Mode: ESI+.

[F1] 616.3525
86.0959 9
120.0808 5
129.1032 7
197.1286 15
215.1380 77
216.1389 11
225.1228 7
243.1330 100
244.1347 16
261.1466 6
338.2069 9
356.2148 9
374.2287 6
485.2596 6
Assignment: Ion C28H50N5O10+, likely [M+H]+ of C28H49N5O10; structure open. Eluted at 245 s.

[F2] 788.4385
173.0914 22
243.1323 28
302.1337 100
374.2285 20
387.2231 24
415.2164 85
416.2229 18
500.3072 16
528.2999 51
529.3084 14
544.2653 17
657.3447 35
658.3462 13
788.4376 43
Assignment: Ion C35H62N7O13+, likely [M+H]+ of C35H61N7O13; structure open. Eluted at 249 s.

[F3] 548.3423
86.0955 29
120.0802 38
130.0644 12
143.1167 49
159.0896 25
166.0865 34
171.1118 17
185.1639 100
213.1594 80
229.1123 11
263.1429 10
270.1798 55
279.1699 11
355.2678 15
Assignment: Ion C28H46N5O6+, likely [M+H]+ of C28H45N5O6; structure open. Likely class: Polypeptides. Eluted at 258 s.

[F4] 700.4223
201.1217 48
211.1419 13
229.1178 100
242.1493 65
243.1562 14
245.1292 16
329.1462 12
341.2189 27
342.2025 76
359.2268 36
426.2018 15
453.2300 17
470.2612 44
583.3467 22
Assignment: The ion is C32H58N7O10+. Eluted at 268 s.

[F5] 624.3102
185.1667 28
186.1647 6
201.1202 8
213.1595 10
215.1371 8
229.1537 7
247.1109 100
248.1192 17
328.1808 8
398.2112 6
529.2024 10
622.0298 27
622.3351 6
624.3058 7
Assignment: Unassigned. Eluted at 283 s.

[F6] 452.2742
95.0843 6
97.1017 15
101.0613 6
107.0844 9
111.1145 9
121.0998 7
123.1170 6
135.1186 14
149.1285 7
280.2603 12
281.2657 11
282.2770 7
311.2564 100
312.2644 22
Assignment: Fragments are those of a lysophosphatidylethanolamine. Mass fits LPE 16:1, C21H42NO7P, as [M+H]+. The chain is known only by its carbons and double bonds. Eluted at 374 s.

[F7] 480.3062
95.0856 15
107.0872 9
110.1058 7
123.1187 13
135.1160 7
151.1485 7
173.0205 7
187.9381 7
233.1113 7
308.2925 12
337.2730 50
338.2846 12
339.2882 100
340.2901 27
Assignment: Level 3: LPE 18:1 | C23H46NO7P | [M+H]+. Eluted at 374 s.

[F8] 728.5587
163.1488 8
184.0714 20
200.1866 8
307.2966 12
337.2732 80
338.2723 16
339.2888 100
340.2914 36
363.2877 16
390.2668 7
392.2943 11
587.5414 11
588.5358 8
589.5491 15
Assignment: The ion is C41H79NO7P+. Likely class: Glycerophospholipids. Eluted at 378 s.

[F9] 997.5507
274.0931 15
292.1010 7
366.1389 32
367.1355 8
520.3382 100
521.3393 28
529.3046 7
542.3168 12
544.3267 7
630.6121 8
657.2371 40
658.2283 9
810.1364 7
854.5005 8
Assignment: Not annotated. Eluted at 394 s.

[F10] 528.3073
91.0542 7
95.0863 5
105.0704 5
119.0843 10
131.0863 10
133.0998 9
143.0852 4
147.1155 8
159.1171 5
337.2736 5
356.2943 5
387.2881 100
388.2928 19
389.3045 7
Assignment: Level 3: LPE 22:5 | C27H46NO7P | [M+H]+. Eluted at 397 s.

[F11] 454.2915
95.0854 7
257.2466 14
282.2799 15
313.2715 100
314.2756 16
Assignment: lysophosphatidylethanolamine; LPE 16:0; C21H44NO7P; [M+H]+. Eluted at 399 s.

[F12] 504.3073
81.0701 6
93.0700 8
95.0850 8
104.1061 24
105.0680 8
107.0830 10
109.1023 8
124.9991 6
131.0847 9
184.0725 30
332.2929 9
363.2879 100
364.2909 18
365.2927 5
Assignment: The ion is C25H47NO7P+. Eluted at 402 s.

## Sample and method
Species: Homo sapiens
MS platform: maXis
Sample metadata: extract: ethyl acetate and methanol; method: Bruker maXis Impact II, C18 reversed-phase LC-MS/MS; material: sputum; clinical group: cystic fibrosis
Title: Longitudinal CF Sputum Samples
Tags: Cystic Fibrosis
